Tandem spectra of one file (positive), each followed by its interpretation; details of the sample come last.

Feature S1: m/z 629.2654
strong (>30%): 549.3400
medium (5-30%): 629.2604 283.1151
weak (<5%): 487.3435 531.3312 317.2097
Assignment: No confident match or formula. Retention time: 9.7 min.

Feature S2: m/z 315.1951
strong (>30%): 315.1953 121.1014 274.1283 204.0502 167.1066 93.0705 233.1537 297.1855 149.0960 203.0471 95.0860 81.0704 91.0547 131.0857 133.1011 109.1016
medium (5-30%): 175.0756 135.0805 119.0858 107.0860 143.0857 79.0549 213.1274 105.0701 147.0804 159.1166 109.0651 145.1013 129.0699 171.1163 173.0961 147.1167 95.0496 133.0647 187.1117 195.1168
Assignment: Ion formula C20H27O3+; adduct and structure open. (p = 1.00). Retention time: 9.8 min.
Assigned peaks: 315.1953: C20H27O3+ precursor; 297.1855: C20H25O2+; 233.1537: C15H21O2+; 213.1274: C15H17O+; 195.1168: C15H15+; 187.1117: C13H15O+; 175.0756: C11H11O2+; 173.0961: C12H13O+; 171.1163: C13H15+; 167.1066: C10H15O2+; 159.1166: C12H15+; 149.0960: C10H13O+; 147.1167: C11H15+; 147.0804: C10H11O+; 143.0857: C11H11+; 133.0647: C9H9O+; 131.0857: C10H11+; 129.0699: C10H9+; 119.0858: C9H11+; 109.1016: C8H13+; 109.0651: C7H9O+; 107.0860: C8H11+; 105.0701: C8H9+; 95.0860: C7H11+; 95.0496: C6H7O+; 93.0705: C7H9+; 91.0547: C7H7+; 81.0704: C6H9+; 79.0549: C6H7+

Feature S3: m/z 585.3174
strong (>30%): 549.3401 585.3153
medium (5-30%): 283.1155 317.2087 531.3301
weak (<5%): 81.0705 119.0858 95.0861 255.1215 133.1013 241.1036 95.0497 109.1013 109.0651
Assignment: No annotation. Retention time: 9.9 min.

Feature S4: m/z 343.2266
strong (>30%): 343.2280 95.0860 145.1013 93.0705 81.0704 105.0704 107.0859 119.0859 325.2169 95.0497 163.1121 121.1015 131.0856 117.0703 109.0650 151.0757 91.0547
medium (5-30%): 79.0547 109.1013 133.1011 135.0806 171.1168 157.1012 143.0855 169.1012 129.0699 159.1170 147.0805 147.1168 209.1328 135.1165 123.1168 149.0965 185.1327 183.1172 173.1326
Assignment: Ion formula C22H31O3+; adduct and structure open. (p = 1.00). Retention time: 10.0 min.
Assigned peaks: 343.2280: C22H31O3+ precursor; 325.2169: C22H29O2+; 209.1328: C16H17+; 185.1327: C14H17+; 183.1172: C14H15+; 173.1326: C13H17+; 171.1168: C13H15+; 169.1012: C13H13+; 163.1121: C11H15O+; 159.1170: C12H15+; 157.1012: C12H13+; 151.0757: C9H11O2+; 149.0965: C10H13O+; 147.1168: C11H15+; 147.0805: C10H11O+; 143.0855: C11H11+; 135.1165: C10H15+; 131.0856: C10H11+; 129.0699: C10H9+; 123.1168: C9H15+; 119.0859: C9H11+; 117.0703: C9H9+; 109.1013: C8H13+; 109.0650: C7H9O+; 107.0859: C8H11+; 105.0704: C8H9+; 95.0860: C7H11+; 95.0497: C6H7O+; 93.0705: C7H9+; 91.0547: C7H7+; 81.0704: C6H9+; 79.0547: C6H7+

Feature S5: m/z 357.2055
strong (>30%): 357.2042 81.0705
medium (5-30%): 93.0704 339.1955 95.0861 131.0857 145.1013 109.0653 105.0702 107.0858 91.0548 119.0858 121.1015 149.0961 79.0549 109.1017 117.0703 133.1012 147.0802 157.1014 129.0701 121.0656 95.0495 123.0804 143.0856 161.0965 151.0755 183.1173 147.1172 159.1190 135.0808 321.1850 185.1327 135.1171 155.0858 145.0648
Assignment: Level 3: related to the [M+H]+ ion of Gestoden, C#CC1(O)C=CC2C3CC=C4CC(=O)CCC4C3CCC21CC, with +CH2O2 (+46.0055 Da). Ion C22H29O4+, neutral C22H28O4. The formula is firmer than the structure. Retention time: 9.9 min.
Assigned peaks: 357.2042: C22H29O4+ precursor; 339.1955: C22H27O3+; 185.1327: C14H17+; 183.1173: C14H15+; 161.0965: C11H13O+; 157.1014: C12H13+; 155.0858: C12H11+; 151.0755: C9H11O2+; 149.0961: C10H13O+; 147.0802: C10H11O+; 143.0856: C11H11+; 131.0857: C10H11+; 129.0701: C10H9+; 121.0656: C8H9O+; 119.0858: C9H11+; 117.0703: C9H9+; 109.1017: C8H13+; 109.0653: C7H9O+; 107.0858: C8H11+; 105.0702: C8H9+; 95.0861: C7H11+; 93.0704: C7H9+; 91.0548: C7H7+; 81.0705: C6H9+; 79.0549: C6H7+

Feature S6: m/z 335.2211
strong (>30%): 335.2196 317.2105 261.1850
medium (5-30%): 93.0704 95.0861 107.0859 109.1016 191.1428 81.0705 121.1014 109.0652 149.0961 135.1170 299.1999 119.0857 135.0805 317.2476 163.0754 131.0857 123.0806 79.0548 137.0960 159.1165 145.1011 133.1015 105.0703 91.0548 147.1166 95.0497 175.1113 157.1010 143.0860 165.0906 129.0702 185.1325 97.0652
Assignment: No confident match or formula. Retention time: 9.8 min.

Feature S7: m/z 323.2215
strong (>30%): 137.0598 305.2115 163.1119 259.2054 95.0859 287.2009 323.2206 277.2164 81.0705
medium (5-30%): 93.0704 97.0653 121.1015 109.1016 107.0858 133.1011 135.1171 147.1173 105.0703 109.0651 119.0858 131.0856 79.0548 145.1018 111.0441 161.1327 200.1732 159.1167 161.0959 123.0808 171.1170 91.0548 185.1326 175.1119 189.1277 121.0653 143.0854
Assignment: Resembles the [M+H]+ spectrum of 6-Oxocativic acid (CC1=CC(=O)C2C(C)(C)CCCC2(C)C1CCC(C)CC(=O)O, m/z 321.2424); the precursor differs by +O -CH2. That gives C19H30O4 ([M+H]+). The formula is firmer than the structure. Retention time: 9.9 min.
Assigned peaks: 323.2206: C19H31O4+ precursor; 305.2115: C19H29O3+; 287.2009: C19H27O2+; 277.2164: C18H29O2+; 259.2054: C18H27O+; 189.1277: C13H17O+; 175.1119: C12H15O+; 163.1119: C11H15O+; 161.1327: C12H17+; 161.0959: C11H13O+; 159.1167: C12H15+; 147.1173: C11H15+; 137.0598: C8H9O2+; 135.1171: C10H15+; 131.0856: C10H11+; 123.0808: C8H11O+; 121.0653: C8H9O+; 119.0858: C9H11+; 111.0441: C6H7O2+; 109.1016: C8H13+; 109.0651: C7H9O+; 107.0858: C8H11+; 105.0703: C8H9+; 97.0653: C6H9O+; 95.0859: C7H11+; 93.0704: C7H9+; 91.0548: C7H7+; 81.0705: C6H9+; 79.0548: C6H7+

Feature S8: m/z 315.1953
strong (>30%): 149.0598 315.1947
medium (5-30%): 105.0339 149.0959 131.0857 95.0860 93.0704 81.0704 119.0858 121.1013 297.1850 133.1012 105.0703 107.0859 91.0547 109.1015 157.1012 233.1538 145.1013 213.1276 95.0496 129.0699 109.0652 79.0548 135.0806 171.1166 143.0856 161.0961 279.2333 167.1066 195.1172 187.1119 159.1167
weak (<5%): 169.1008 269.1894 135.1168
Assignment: Ion formula C20H27O3+; adduct and structure open. (p = 1.00). Retention time: 9.9 min.
Assigned peaks: 315.1947: C20H27O3+ precursor; 297.1850: C20H25O2+; 233.1538: C15H21O2+; 213.1276: C15H17O+; 195.1172: C15H15+; 187.1119: C13H15O+; 171.1166: C13H15+; 169.1008: C13H13+; 167.1066: C10H15O2+; 161.0961: C11H13O+; 159.1167: C12H15+; 157.1012: C12H13+; 149.0959: C10H13O+; 149.0598: C9H9O2+; 143.0856: C11H11+; 135.1168: C10H15+; 131.0857: C10H11+; 129.0699: C10H9+; 119.0858: C9H11+; 109.1015: C8H13+; 109.0652: C7H9O+; 107.0859: C8H11+; 105.0703: C8H9+; 105.0339: C7H5O+; 95.0860: C7H11+; 95.0496: C6H7O+; 93.0704: C7H9+; 91.0547: C7H7+; 81.0704: C6H9+; 79.0548: C6H7+

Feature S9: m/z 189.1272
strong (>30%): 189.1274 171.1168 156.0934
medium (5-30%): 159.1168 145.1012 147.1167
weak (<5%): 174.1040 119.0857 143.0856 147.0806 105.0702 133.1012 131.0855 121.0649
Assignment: Ion formula C13H17O+; adduct and structure open. (p = 1.00). Retention time: 9.7 min.
Assigned peaks: 189.1274: C13H17O+ precursor; 171.1168: C13H15+; 159.1168: C12H15+; 156.0934: C12H12+•; 147.1167: C11H15+; 147.0806: C10H11O+; 143.0856: C11H11+; 119.0857: C9H11+; 105.0702: C8H9+

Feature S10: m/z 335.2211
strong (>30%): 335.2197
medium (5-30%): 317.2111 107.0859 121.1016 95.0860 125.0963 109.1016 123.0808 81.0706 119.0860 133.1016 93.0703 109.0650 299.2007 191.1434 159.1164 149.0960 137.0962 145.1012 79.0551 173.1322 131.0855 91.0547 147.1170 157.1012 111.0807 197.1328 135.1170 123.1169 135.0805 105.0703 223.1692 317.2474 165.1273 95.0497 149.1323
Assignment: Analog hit: FA 18:2;O3 | [M+H-2H2O]+ | delta +42.0106 | +C2H2O. Ion formula C20H31O4+. The scaffold is a hypothesis. Retention time: 9.9 min.
Assigned peaks: 335.2197: C20H31O4+ precursor; 317.2111: C20H29O3+; 299.2007: C20H27O2+; 191.1434: C13H19O+; 173.1322: C13H17+; 165.1273: C11H17O+; 159.1164: C12H15+; 149.1323: C11H17+; 149.0960: C10H13O+; 147.1170: C11H15+; 137.0962: C9H13O+; 135.1170: C10H15+; 131.0855: C10H11+; 125.0963: C8H13O+; 123.1169: C9H15+; 123.0808: C8H11O+; 119.0860: C9H11+; 111.0807: C7H11O+; 109.1016: C8H13+; 109.0650: C7H9O+; 107.0859: C8H11+; 105.0703: C8H9+; 95.0860: C7H11+; 95.0497: C6H7O+; 93.0703: C7H9+; 91.0547: C7H7+; 81.0706: C6H9+; 79.0551: C6H7+

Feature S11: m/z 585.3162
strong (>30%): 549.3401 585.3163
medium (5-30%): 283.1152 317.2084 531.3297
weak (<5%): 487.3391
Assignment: No confident match or formula. Retention time: 9.7 min.

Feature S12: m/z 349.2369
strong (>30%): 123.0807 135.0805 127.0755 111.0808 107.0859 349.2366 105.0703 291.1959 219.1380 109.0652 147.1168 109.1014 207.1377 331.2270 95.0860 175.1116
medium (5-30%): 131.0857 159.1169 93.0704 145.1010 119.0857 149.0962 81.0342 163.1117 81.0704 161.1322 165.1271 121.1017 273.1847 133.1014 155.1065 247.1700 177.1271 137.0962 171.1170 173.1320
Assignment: Ion formula C21H33O4+; adduct and structure open. (p = 1.00). Retention time: 9.9 min.
Assigned peaks: 349.2366: C21H33O4+ precursor; 331.2270: C21H31O3+; 291.1959: C18H27O3+; 273.1847: C18H25O2+; 247.1700: C16H23O2+; 219.1380: C14H19O2+; 207.1377: C13H19O2+; 177.1271: C12H17O+; 175.1116: C12H15O+; 173.1320: C13H17+; 171.1170: C13H15+; 165.1271: C11H17O+; 163.1117: C11H15O+; 161.1322: C12H17+; 159.1169: C12H15+; 155.1065: C9H15O2+; 149.0962: C10H13O+; 147.1168: C11H15+; 137.0962: C9H13O+; 131.0857: C10H11+; 127.0755: C7H11O2+; 123.0807: C8H11O+; 119.0857: C9H11+; 111.0808: C7H11O+; 109.1014: C8H13+; 109.0652: C7H9O+; 107.0859: C8H11+; 105.0703: C8H9+; 95.0860: C7H11+; 93.0704: C7H9+; 81.0704: C6H9+; 81.0342: C5H5O+

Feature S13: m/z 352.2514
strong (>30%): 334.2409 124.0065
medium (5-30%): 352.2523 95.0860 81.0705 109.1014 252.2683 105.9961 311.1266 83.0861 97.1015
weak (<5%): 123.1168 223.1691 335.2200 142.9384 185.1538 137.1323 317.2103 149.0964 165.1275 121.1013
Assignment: Ion C17H38NO4S+, likely [M+H]+ of C17H37NO4S; structure open. (p = 0.97). Retention time: 9.7 min.
Assigned peaks: 352.2523: C17H38NO4S+ precursor; 334.2409: C17H36NO3S+; 252.2683: C17H34N+; 223.1691: C14H23O2+; 124.0065: C2H6NO3S+; 123.1168: C9H15+; 109.1014: C8H13+; 105.9961: C2H4NO2S+; 97.1015: C7H13+; 95.0860: C7H11+; 83.0861: C6H11+; 81.0705: C6H9+
Structure candidates for C17H37NO4S [M+H]+, most likely first: 0.30 Capnine, CC(C)CCCCCCCCCCCC(O)C(N)CS(=O)(=O)O; 0.08 CCCCCCCCCCCCCCC(O)C(N)CS(=O)(=O)O (in silico); 0.62 not listed

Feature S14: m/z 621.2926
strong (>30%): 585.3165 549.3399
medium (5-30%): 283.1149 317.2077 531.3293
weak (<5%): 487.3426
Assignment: Unknown. Retention time: 10.0 min.

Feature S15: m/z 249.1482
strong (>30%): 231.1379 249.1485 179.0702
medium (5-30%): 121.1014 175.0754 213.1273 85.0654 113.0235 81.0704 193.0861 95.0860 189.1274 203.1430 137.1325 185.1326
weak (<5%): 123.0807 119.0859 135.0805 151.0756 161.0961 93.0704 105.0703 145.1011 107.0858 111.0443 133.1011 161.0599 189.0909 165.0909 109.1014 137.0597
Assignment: Ion C15H21O3+, likely [M+H]+ of C15H20O3; structure open. (p = 0.77). Retention time: 9.7 min.
Assigned peaks: 249.1485: C15H21O3+ precursor; 231.1379: C15H19O2+; 213.1273: C15H17O+; 203.1430: C14H19O+; 193.0861: C11H13O3+; 189.1274: C13H17O+; 185.1326: C14H17+; 179.0702: C10H11O3+; 175.0754: C11H11O2+; 161.0961: C11H13O+; 151.0756: C9H11O2+; 137.1325: C10H17+; 123.0807: C8H11O+; 119.0859: C9H11+; 113.0235: C5H5O3+; 95.0860: C7H11+; 93.0704: C7H9+; 85.0654: C5H9O+; 81.0704: C6H9+

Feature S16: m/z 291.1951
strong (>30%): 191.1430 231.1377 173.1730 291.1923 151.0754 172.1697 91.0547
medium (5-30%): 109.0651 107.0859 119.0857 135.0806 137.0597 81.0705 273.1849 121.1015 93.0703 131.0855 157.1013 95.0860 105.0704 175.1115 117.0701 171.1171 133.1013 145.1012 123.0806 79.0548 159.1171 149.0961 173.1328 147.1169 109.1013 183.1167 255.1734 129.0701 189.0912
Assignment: Ion formula C18H27O3+; adduct and structure open. (p = 1.00). Retention time: 9.9 min.
Assigned peaks: 273.1849: C18H25O2+; 231.1377: C15H19O2+; 191.1430: C13H19O+; 189.0912: C12H13O2+; 175.1115: C12H15O+; 173.1328: C13H17+; 171.1171: C13H15+; 159.1171: C12H15+; 157.1013: C12H13+; 151.0754: C9H11O2+; 149.0961: C10H13O+; 147.1169: C11H15+; 137.0597: C8H9O2+; 131.0855: C10H11+; 129.0701: C10H9+; 123.0806: C8H11O+; 119.0857: C9H11+; 117.0701: C9H9+; 109.1013: C8H13+; 109.0651: C7H9O+; 107.0859: C8H11+; 105.0704: C8H9+; 95.0860: C7H11+; 93.0703: C7H9+; 91.0547: C7H7+; 81.0705: C6H9+; 79.0548: C6H7+

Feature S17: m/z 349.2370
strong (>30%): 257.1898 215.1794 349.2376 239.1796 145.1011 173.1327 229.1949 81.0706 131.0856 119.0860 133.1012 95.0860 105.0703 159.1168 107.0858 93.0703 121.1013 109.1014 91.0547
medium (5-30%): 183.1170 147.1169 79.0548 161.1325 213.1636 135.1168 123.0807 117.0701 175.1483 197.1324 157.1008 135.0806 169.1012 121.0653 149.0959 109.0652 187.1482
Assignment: Ion formula C21H33O4+; adduct and structure open. (p = 1.00). Retention time: 9.7 min.
Assigned peaks: 349.2376: C21H33O4+ precursor; 257.1898: C18H25O+; 239.1796: C18H23+; 229.1949: C17H25+; 215.1794: C16H23+; 213.1636: C16H21+; 187.1482: C14H19+; 183.1170: C14H15+; 175.1483: C13H19+; 173.1327: C13H17+; 169.1012: C13H13+; 161.1325: C12H17+; 159.1168: C12H15+; 157.1008: C12H13+; 149.0959: C10H13O+; 147.1169: C11H15+; 135.1168: C10H15+; 131.0856: C10H11+; 123.0807: C8H11O+; 121.0653: C8H9O+; 119.0860: C9H11+; 117.0701: C9H9+; 109.1014: C8H13+; 109.0652: C7H9O+; 107.0858: C8H11+; 105.0703: C8H9+; 95.0860: C7H11+; 93.0703: C7H9+; 91.0547: C7H7+; 81.0706: C6H9+; 79.0548: C6H7+

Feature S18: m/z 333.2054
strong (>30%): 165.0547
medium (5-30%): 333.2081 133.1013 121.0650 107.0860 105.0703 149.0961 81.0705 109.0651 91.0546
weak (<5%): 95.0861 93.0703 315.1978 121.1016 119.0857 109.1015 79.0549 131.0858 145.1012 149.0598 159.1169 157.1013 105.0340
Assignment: Ion C20H29O4+, likely [M+H]+ of C20H28O4; structure open. (p = 0.75). Retention time: 9.8 min.
Assigned peaks: 333.2081: C20H29O4+ precursor; 165.0547: C9H9O3+; 149.0961: C10H13O+; 121.0650: C8H9O+; 119.0857: C9H11+; 109.1015: C8H13+; 109.0651: C7H9O+; 107.0860: C8H11+; 105.0703: C8H9+; 95.0861: C7H11+; 93.0703: C7H9+; 91.0546: C7H7+; 81.0705: C6H9+

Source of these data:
Source given for the study: environmental samples
Mass spectrometer: Q Exactive
Material: seawater dissolved organic matter
Method: positive mode
Extract: PPL solid-phase extraction
Study: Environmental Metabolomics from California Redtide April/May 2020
